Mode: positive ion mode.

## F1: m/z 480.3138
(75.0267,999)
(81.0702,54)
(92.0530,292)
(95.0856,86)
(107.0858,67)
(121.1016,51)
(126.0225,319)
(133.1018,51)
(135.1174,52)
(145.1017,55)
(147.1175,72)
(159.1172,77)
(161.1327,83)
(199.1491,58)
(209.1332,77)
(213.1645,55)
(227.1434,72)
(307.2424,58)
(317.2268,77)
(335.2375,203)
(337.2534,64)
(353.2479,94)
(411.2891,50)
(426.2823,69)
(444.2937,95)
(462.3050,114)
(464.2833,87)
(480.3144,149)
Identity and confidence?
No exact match. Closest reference: a known compound, CSCCNC1CCC2(C)C(C1)CC(O)C1C2CC(O)C2(C)C(C(C)CCC(=O)O)CCC12 ([M+H]+ 482.3299), shifted by -2.0157 (-H2). Formula C27H45NO4S, [M+H]+. The formula is firmer than the structure. Observed at 4.1 min.
Peak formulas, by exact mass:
- 75.0267 C3H7S+
- 81.0702 C6H9+
- 92.0530 C3H10NS+
- 95.0856 C7H11+
- 107.0858 C8H11+
- 121.1016 C9H13+
- 133.1018 C10H13+
- 135.1174 C10H15+
- 145.1017 C11H13+
- 147.1175 C11H15+
- 159.1172 C12H15+
- 161.1327 C12H17+
- 199.1491 C15H19+
- 209.1332 C16H17+
- 213.1645 C16H21+
- 227.1434 C16H19O+
- 317.2268 C24H29+
- 335.2375 C24H31O+
- 337.2534 C24H33O+
- 353.2479 C24H33O2+
- 444.2937 C27H42NO2S+ (loss of 2 H2O)
- 462.3050 C27H44NO3S+ (loss of H2O)
- 480.3144 C27H46NO4S+ precursor

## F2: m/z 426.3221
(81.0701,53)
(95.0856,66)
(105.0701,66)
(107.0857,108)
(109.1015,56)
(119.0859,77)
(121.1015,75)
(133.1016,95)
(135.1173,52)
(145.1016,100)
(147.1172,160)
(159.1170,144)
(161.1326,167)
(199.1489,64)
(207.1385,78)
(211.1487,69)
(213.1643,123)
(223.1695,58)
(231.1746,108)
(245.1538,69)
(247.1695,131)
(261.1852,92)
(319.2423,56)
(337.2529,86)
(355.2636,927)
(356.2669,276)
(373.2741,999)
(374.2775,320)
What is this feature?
Putatively cholic acid (C24H40O5, [M+NH4]+): CC(CCC(=O)O)C1CCC2C3C(O)CC4CC(O)CCC4(C)C3CC(O)C12C. (Steroids and steroid derivatives). Observed at 4.2 min.
Peak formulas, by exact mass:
- 81.0701 C6H9+
- 95.0856 C7H11+
- 105.0701 C8H9+
- 107.0857 C8H11+
- 119.0859 C9H11+
- 121.1015 C9H13+
- 133.1016 C10H13+
- 135.1173 C10H15+
- 145.1016 C11H13+
- 147.1172 C11H15+
- 159.1170 C12H15+
- 161.1326 C12H17+
- 199.1489 C15H19+
- 213.1643 C16H21+
- 337.2529 C24H33O+ (loss of H11NO4)
- 355.2636 C24H35O2+ (loss of H9NO3)
- 373.2741 C24H37O3+ (loss of 2 H2O + NH3)

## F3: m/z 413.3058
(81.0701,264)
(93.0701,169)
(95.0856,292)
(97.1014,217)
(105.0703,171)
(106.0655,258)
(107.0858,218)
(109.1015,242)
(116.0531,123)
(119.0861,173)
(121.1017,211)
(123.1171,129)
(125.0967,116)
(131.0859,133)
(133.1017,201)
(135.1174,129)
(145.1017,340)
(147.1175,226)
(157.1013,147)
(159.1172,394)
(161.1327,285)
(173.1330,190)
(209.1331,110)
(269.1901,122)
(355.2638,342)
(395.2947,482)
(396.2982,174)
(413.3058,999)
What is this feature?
The ion is C27H41O3+. Class: Steroids and steroid derivatives. Observed at 4.2 min.
Peak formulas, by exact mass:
- 81.0701 C6H9+
- 93.0701 C7H9+
- 95.0856 C7H11+
- 97.1014 C7H13+
- 105.0703 C8H9+
- 107.0858 C8H11+
- 109.1015 C8H13+
- 119.0861 C9H11+
- 121.1017 C9H13+
- 123.1171 C9H15+
- 125.0967 C8H13O+
- 131.0859 C10H11+
- 133.1017 C10H13+
- 135.1174 C10H15+
- 145.1017 C11H13+
- 147.1175 C11H15+
- 157.1013 C12H13+
- 159.1172 C12H15+
- 161.1327 C12H17+
- 173.1330 C13H17+
- 209.1331 C16H17+
- 269.1901 C19H25O+
- 355.2638 C24H35O2+ (loss of C3H6O)
- 395.2947 C27H39O2+ (loss of H2O)
- 413.3058 C27H41O3+ precursor

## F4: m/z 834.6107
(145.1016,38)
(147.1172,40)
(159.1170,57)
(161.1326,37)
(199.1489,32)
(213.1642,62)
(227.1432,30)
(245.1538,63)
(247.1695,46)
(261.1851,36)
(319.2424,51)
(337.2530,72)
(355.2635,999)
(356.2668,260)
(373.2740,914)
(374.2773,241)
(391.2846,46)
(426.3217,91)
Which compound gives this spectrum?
The ion is C48H84NO10+. Observed at 4.2 min.
Peak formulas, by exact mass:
- 147.1172 C11H15+
- 159.1170 C12H15+
- 213.1642 C16H21+
- 245.1538 C16H21O2+
- 247.1695 C16H23O2+
- 319.2424 C24H31+
- 337.2530 C24H33O+
- 355.2635 C24H35O2+
- 373.2740 C24H37O3+
- 391.2846 C24H39O4+
- 426.3217 C24H44NO5+

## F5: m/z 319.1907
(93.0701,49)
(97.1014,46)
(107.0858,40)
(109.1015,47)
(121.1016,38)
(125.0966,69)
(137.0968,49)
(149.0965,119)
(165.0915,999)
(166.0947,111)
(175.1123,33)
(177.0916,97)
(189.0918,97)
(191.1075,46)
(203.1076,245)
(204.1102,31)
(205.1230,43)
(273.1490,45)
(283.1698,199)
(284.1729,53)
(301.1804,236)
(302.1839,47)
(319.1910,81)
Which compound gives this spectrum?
The ion is C19H27O4+. Observed at 4.3 min.
Peak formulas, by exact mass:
- 93.0701 C7H9+
- 97.1014 C7H13+
- 109.1015 C8H13+
- 125.0966 C8H13O+
- 137.0968 C9H13O+
- 149.0965 C10H13O+
- 165.0915 C10H13O2+
- 177.0916 C11H13O2+
- 189.0918 C12H13O2+
- 191.1075 C12H15O2+
- 203.1076 C13H15O2+
- 205.1230 C13H17O2+
- 273.1490 C17H21O3+ (loss of C2H6O)
- 283.1698 C19H23O2+ (loss of 2 H2O)
- 301.1804 C19H25O3+ (loss of H2O)
- 319.1910 C19H27O4+ precursor

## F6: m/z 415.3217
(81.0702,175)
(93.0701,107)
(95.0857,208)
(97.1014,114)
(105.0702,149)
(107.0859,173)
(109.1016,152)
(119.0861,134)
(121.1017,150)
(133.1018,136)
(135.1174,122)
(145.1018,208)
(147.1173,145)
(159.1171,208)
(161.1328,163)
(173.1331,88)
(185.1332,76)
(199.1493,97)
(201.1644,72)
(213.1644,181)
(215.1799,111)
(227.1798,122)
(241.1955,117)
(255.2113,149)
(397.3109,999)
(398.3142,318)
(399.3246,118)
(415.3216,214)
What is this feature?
The ion is C27H43O3+. Class: Steroids and steroid derivatives. Observed at 4.3 min.
Peak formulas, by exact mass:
- 81.0702 C6H9+
- 93.0701 C7H9+
- 95.0857 C7H11+
- 97.1014 C7H13+
- 105.0702 C8H9+
- 107.0859 C8H11+
- 109.1016 C8H13+
- 119.0861 C9H11+
- 121.1017 C9H13+
- 133.1018 C10H13+
- 135.1174 C10H15+
- 145.1018 C11H13+
- 147.1173 C11H15+
- 159.1171 C12H15+
- 161.1328 C12H17+
- 173.1331 C13H17+
- 185.1332 C14H17+
- 199.1493 C15H19+
- 201.1644 C15H21+
- 213.1644 C16H21+
- 215.1799 C16H23+
- 227.1798 C17H23+
- 241.1955 C18H25+
- 255.2113 C19H27+
- 397.3109 C27H41O2+ (loss of H2O)
- 415.3216 C27H43O3+ precursor

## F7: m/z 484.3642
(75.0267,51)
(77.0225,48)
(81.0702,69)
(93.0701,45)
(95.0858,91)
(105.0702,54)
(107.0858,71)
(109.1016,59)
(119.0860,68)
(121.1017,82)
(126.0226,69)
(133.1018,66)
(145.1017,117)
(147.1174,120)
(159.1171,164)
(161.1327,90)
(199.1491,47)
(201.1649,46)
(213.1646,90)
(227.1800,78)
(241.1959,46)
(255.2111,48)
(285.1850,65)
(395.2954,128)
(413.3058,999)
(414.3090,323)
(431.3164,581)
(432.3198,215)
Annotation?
Ion C27H50NO6+, likely [M+NH4]+ of C27H46O6; structure open. Class: Steroids and steroid derivatives. Observed at 4.3 min.
Possible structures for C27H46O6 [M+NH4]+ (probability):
- CC(CCC(O)C(C)C(=O)O)C1CCC2C3C(O)CC4CC(O)CCC4(C)C3CC(O)C12C (0.13)
- CC(CCCC(C)(O)C(=O)O)C1CCC2C3C(O)CC4CC(O)CCC4(C)C3CC(O)C12C (0.11)
- CC(CCC(O)C(C)C(=O)O)C1C(O)CC2C3C(O)CC4CC(O)CCC4(C)C3CCC21C (0.03)
- none of these (0.73)
Peak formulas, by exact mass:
- 81.0702 C6H9+
- 93.0701 C7H9+
- 95.0858 C7H11+
- 105.0702 C8H9+
- 107.0858 C8H11+
- 109.1016 C8H13+
- 119.0860 C9H11+
- 121.1017 C9H13+
- 133.1018 C10H13+
- 145.1017 C11H13+
- 147.1174 C11H15+
- 159.1171 C12H15+
- 161.1327 C12H17+
- 199.1491 C15H19+
- 201.1649 C15H21+
- 213.1646 C16H21+
- 227.1800 C17H23+
- 241.1959 C18H25+
- 255.2111 C19H27+
- 395.2954 C27H39O2+ (loss of H11NO4)
- 413.3058 C27H41O3+ (loss of H9NO3)
- 431.3164 C27H43O4+ (loss of 2 H2O + NH3)

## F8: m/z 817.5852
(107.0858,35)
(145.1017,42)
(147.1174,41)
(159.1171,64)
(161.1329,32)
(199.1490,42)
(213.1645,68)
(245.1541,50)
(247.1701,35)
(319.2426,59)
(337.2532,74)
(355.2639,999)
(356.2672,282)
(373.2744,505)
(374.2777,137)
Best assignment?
The ion is C48H81O10+. Class: Steroids and steroid derivatives. Observed at 4.3 min.
Possible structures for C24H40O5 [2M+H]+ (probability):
- cholic acid, CC(CCC(=O)O)C1CCC2C3C(O)CC4CC(O)CCC4(C)C3CC(O)C12C (0.30)
- none of these (0.70)
Peak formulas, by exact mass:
- 145.1017 C11H13+
- 147.1174 C11H15+
- 159.1171 C12H15+
- 199.1490 C15H19+
- 213.1645 C16H21+
- 245.1541 C16H21O2+
- 319.2426 C24H31+
- 337.2532 C24H33O+
- 355.2639 C24H35O2+
- 373.2744 C24H37O3+

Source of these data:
Organism or sample type: Mus musculus
Acquired on: Q-Exactive
Preparation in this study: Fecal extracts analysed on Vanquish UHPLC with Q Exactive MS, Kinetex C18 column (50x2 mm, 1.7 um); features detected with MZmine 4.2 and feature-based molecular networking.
Material: feces
Genotype: Apoe knockout
Study: ApoEKO IHC mousegut
